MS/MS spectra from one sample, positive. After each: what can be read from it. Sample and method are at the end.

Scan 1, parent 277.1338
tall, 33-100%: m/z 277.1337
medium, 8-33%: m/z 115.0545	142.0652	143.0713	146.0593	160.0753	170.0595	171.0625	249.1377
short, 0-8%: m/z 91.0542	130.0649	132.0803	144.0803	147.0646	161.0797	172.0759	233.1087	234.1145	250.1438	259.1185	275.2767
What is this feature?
The ion is C18H17N2O+. Retention time: 400 s.
Annotated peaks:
  277.1337: C18H17N2O+ (precursor)
  172.0759: C11H10NO+ loss of C7H7N
  170.0595: C11H8NO+ loss of C7H9N
  160.0753: C10H10NO+ loss of C8H7N
  146.0593: C9H8NO+ loss of C9H9N
  144.0803: C10H10N+ loss of C8H7NO
  142.0652: C10H8N+ loss of C8H9NO
  132.0803: C9H10N+ loss of C9H7NO
  130.0649: C9H8N+ loss of C9H9NO
  115.0545: C9H7+ loss of C9H10N2O
  91.0542: C7H7+ loss of C11H10N2O

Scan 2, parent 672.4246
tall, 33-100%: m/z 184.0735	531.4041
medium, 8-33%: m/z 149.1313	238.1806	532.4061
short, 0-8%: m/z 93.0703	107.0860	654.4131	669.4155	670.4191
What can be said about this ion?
The ion is C35H63NO9P+. Class: Glycerophospholipids. Retention time: 491 s.
Annotated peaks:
  654.4131: C35H61NO8P+ loss of H2O
  531.4041: C33H55O5+ loss of C2H8NO4P
  238.1806: C14H24NO2+
  184.0735: C5H15NO4P+
  107.0860: C8H11+
  93.0703: C7H9+

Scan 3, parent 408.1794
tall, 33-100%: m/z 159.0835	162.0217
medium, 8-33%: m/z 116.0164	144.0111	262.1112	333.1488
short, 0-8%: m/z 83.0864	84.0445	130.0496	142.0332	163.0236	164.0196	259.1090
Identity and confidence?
Ion C16H30N3O7S+, likely [M+H]+ of C16H29N3O7S; structure open. Class: Carboxylic acids and derivatives. Retention time: 200 s.
Ranked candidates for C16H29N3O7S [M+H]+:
  CCCC(CCO)SCC(NC(=O)CCC(N)C(=O)O)C(=O)NCC(=O)O, p=0.30
  not listed, p=0.70
Annotated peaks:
  333.1488: C14H25N2O5S+ loss of C2H5NO2
  262.1112: C11H20NO4S+ loss of C5H10N2O3
  164.0196: C4H6NO6+
  162.0217: C5H8NO3S+
  159.0835: C8H15OS+
  144.0111: C5H6NO2S+
  142.0332: C6H8NOS+
  130.0496: C5H8NO3+
  116.0164: C4H6NOS+
  84.0445: C4H6NO+
  83.0864: C6H11+

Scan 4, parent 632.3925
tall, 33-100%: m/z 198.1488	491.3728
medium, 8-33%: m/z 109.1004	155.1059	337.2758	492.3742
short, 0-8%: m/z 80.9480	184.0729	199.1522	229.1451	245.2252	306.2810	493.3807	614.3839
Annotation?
The ion is C32H59NO9P+. Class: Glycerophospholipids. Retention time: 464 s.
Annotated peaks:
  614.3839: C32H57NO8P+ loss of H2O
  493.3807: C30H54O3P+ loss of C2H5NO6
  491.3728: C30H51O5+ loss of C2H8NO4P
  198.1488: C11H20NO2+
  184.0729: C5H15NO4P+
  155.1059: C9H15O2+
  109.1004: C8H13+

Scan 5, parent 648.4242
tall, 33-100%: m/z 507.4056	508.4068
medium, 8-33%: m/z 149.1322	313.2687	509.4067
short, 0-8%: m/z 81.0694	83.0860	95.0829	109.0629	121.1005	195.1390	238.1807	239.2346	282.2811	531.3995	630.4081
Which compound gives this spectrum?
The ion is C33H63NO9P+. Class: Glycerophospholipids. Retention time: 508 s.
Annotated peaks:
  507.4056: C31H55O5+ loss of C2H8NO4P
  238.1807: C14H24NO2+
  195.1390: C12H19O2+
  149.1322: C11H17+
  121.1005: C9H13+
  83.0860: C6H11+
  81.0694: C6H9+

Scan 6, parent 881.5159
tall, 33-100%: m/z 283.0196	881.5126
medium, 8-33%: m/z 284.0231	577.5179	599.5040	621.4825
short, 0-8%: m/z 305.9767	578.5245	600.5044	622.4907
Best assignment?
Ion C45H79NaO13P+, likely [M+Na]+ of C45H79O13P; structure open. Class: Glycerophospholipids. Retention time: 586 s.
Annotated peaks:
  881.5126: C45H79NaO13P+ (precursor)
  599.5040: C39H67O4+
  283.0196: C6H13NaO9P+

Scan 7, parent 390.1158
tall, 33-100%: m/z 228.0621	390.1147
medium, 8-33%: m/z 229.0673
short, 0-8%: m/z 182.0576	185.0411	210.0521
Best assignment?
Ion C17H21NNaO8+, likely [M+Na]+ of C17H21NO8; structure open. Class: Indoles and derivatives. Retention time: 215 s.
Ranked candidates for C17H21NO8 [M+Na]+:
  O=C(O)C(Cc1c[nH]c2ccccc12)OC1OC(CO)C(O)C(O)C1O (in silico), p=0.17
  not listed, p=0.83
Annotated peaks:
  390.1147: C17H21NNaO8+ (precursor)
  228.0621: C10H12O6+•
  210.0521: C11H9NNaO2+ loss of C6H12O6
  182.0576: C10H9NNaO+

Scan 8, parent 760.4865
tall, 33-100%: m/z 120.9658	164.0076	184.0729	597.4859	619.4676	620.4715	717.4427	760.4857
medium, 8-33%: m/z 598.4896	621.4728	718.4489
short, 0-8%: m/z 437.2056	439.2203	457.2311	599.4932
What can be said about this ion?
The ion is C41H72NNaO8P+. Class: Glycerophospholipids. Retention time: 604 s.
Annotated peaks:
  760.4857: C41H72NNaO8P+ (precursor)
  437.2056: C21H35NaO6P+
  164.0076: C2H8NNaO4P+

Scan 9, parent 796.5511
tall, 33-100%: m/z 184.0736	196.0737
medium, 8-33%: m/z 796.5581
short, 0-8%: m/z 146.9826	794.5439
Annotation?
Ion C44H79NO9P+, likely [M+H]+ of C44H78NO9P; structure open. Class: Glycerophospholipids. Retention time: 572 s.
Annotated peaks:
  796.5581: C44H79NO9P+ (precursor)
  196.0737: C6H15NO4P+
  184.0736: C5H15NO4P+

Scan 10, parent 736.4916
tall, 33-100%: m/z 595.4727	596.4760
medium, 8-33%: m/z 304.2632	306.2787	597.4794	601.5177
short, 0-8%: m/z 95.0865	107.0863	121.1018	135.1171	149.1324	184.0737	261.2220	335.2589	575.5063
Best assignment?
Fragments are those of a phosphatidylethanolamine. Mass fits PE 36:6, C41H70NO8P, as [M+H]+. Sum composition; the individual chains are not resolved. Retention time: 583 s.
Annotated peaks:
  601.5177: C39H69O4+ loss of C2H2NO4P
  595.4727: C39H63O4+ loss of C2H8NO4P
  335.2589: C21H35O3+
  306.2787: C20H36NO+
  304.2632: C20H34NO+
  261.2220: C18H29O+
  149.1324: C11H17+
  135.1171: C10H15+
  121.1018: C9H13+
  107.0863: C8H11+
  95.0865: C7H11+

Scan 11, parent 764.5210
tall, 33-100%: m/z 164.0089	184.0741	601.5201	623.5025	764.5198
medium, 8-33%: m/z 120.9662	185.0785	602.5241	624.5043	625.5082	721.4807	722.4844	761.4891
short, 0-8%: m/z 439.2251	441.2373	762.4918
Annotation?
The ion is C41H76NNaO8P+. Class: Glycerophospholipids. Retention time: 555 s.
Annotated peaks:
  764.5198: C41H76NNaO8P+ (precursor)
  722.4844: C39H72NaO8P+•
  721.4807: C39H71NaO8P+ loss of C2H5N
  601.5201: C39H69O4+ loss of C2H7NNaO4P
  441.2373: C21H39NaO6P+
  439.2251: C23H36O6P+
  164.0089: C2H8NNaO4P+

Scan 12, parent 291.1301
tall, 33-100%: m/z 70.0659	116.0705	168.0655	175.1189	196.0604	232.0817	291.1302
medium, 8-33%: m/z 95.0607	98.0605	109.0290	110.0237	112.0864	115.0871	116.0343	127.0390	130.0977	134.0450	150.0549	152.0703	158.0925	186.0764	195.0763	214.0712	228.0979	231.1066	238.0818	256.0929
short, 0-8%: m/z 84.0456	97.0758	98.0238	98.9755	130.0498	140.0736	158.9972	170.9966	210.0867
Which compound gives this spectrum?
Ion C10H19N4O6+, likely [M+H]+ of C10H18N4O6; structure open. Class: Carboxylic acids and derivatives. Retention time: 20 s.
Annotated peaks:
  291.1302: C10H19N4O6+ (precursor)
  256.0929: C10H14N3O5+ loss of H2O + NH3
  238.0818: C10H12N3O4+ loss of 2 H2O + NH3
  232.0817: C9H14NO6+ loss of CH5N3
  228.0979: C9H14N3O4+ loss of CH5NO2
  214.0712: C9H12NO5+ loss of CH7N3O
  210.0867: C9H12N3O3+ loss of CH7NO3
  196.0604: C9H10NO4+ loss of CH9N3O2
  195.0763: C9H11N2O3+ loss of CH8N2O3
  186.0764: C8H12NO4+ loss of C2H7N3O2
  175.1189: C6H15N4O2+ loss of C4H4O4
  168.0655: C8H10NO3+ loss of C2H9N3O3
  158.0925: C6H12N3O2+ loss of C4H7NO4
  152.0703: C8H10NO2+ loss of C2H9N3O4
  150.0549: C8H8NO2+ loss of C2H11N3O4
  134.0450: C4H8NO4+ loss of C6H11N3O2
  130.0977: C5H12N3O+ loss of C5H7NO5
  130.0498: C5H8NO3+ loss of C5H11N3O3
  127.0390: C6H7O3+ loss of C4H12N4O3
  116.0705: C5H10NO2+ loss of C5H9N3O4
  116.0343: C4H6NO3+ loss of C6H13N3O3
  115.0871: C5H11N2O+ loss of C5H8N2O5
  112.0864: C5H10N3+ loss of C5H9NO6
  110.0237: C5H4NO2+ loss of C5H15N3O4
  109.0290: C6H5O2+ loss of C4H14N4O4
  98.0605: C5H8NO+ loss of C5H11N3O5
  98.0238: C4H4NO2+ loss of C6H15N3O4
  97.0758: C5H9N2+ loss of C5H10N2O6
  95.0607: C5H7N2+ loss of C5H12N2O6
  70.0659: C4H8N+

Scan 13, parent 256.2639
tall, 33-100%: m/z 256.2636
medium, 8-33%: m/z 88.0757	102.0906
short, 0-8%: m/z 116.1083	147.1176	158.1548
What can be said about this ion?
Ion C16H34NO+, likely [M+H]+ of C16H33NO; structure open. Retention time: 504 s.
Ranked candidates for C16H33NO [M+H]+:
  N-heptylnonanamide, CCCCCCCCC(=O)NCCCCCCC, p=0.40
  N-dodecylbutanamide, CCCCCCCCCCCCNC(=O)CCC, p=0.10
  Palmitamide, CCCCCCCCCCCCCCCC(N)=O, p=0.08
  N-tetradecylacetamide, CCCCCCCCCCCCCCNC(C)=O, p=0.04
  not listed, p=0.38
Annotated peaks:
  256.2636: C16H34NO+ (precursor)
  158.1548: C9H20NO+ loss of C7H14
  102.0906: C5H12NO+ loss of C11H22
  88.0757: C4H10NO+ loss of C12H24

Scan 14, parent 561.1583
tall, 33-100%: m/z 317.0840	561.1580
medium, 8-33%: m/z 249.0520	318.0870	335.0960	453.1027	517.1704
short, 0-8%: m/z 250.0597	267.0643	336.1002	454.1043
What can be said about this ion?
Ion C25H30NaO13+, likely [M+Na]+ of C25H30O13; structure open. Retention time: 254 s.
Ranked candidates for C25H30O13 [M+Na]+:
  O=C(OCc1ccccc1)c1c(O)cccc1OC1OC(COC2OCC(O)C(O)C2O)C(O)C(O)C1O (in silico), p=0.15
  O=C(OCc1ccccc1)c1c(O)cccc1OC1OC(COC2OCC(O)(CO)C2O)C(O)C(O)C1O, p=0.08
  not listed, p=0.77
Annotated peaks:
  561.1580: C25H30NaO13+ (precursor)
  453.1027: C20H21O12+ loss of C5H9NaO
  335.0960: C11H20NaO10+
  317.0840: C11H18NaO9+
  249.0520: C14H10NaO3+

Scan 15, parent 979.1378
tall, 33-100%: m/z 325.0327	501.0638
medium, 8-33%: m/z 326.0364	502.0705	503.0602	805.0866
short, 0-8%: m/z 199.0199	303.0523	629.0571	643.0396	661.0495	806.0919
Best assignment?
The ion is C42H36NaO26+. Retention time: 241 s.
Annotated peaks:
  661.0495: C22H22NaO22+
  643.0396: C22H20NaO21+
  629.0571: C31H17O15+
  501.0638: C21H18NaO13+
  325.0327: C15H10NaO7+

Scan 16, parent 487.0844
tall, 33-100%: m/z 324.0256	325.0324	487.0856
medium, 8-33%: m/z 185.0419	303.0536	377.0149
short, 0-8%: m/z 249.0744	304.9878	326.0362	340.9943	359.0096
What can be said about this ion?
[M+Na]+ of C21H20O12: Hyperoside, O=c1c(OC2OC(CO)C(O)C(O)C2O)c(-c2ccc(O)c(O)c2)oc2cc(O)cc(O)c12, or an isomer much like it. Class: Flavonoids. Retention time: 242 s.
Ranked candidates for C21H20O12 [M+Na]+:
  Hyperoside, O=c1c(OC2OC(CO)C(O)C(O)C2O)c(-c2ccc(O)c(O)c2)oc2cc(O)cc(O)c12, p=0.23
  Isoquercitroside, O=c1c(OC2OC(C(O)CO)C(O)C2O)c(-c2ccc(O)c(O)c2)oc2cc(O)cc(O)c12, p=0.05
  not listed, p=0.72
Annotated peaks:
  487.0856: C21H20NaO12+ (precursor)
  377.0149: C16H9O11+ loss of C5H11NaO
  325.0324: C15H10NaO7+ loss of C6H10O5
  249.0744: C11H14NaO5+
  185.0419: C6H10NaO5+

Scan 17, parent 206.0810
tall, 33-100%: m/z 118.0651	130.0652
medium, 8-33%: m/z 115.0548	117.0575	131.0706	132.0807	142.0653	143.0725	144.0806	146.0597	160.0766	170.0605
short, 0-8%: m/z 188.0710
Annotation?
Indolelactic acid, C11H11NO3, [M+H]+, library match (level 2). SMILES O=C(O)C(O)Cc1c[nH]c2ccccc12. Retention time: 216 s.
Annotated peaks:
  188.0710: C11H10NO2+ loss of H2O
  170.0605: C11H8NO+ loss of 2 H2O
  160.0766: C10H10NO+ loss of CH2O2
  146.0597: C9H8NO+ loss of C2H4O2
  144.0806: C10H10N+ loss of CH2O3
  143.0725: C10H9N+•
  142.0653: C10H8N+ loss of CH2O2 + H2O
  132.0807: C9H10N+ (piece *Cc1c[nH]c2ccccc12)
  130.0652: C9H8N+ indolylmethyl (quinolinium)
  118.0651: C8H8N+ (piece *c1c[nH]c2ccccc12)
  117.0575: C8H7N+•
  115.0548: C9H7+ loss of C2H5NO3

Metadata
Source given for the study: food metagenome
Acquired on: maXis
Preparation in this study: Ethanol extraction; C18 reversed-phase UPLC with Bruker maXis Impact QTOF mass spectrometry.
Method: C18 RP-UPLC, Bruker maXis Impact QTOF
Extract: ethanol
Material: food
Project: ONR - Human Diet - QTOF
Accession: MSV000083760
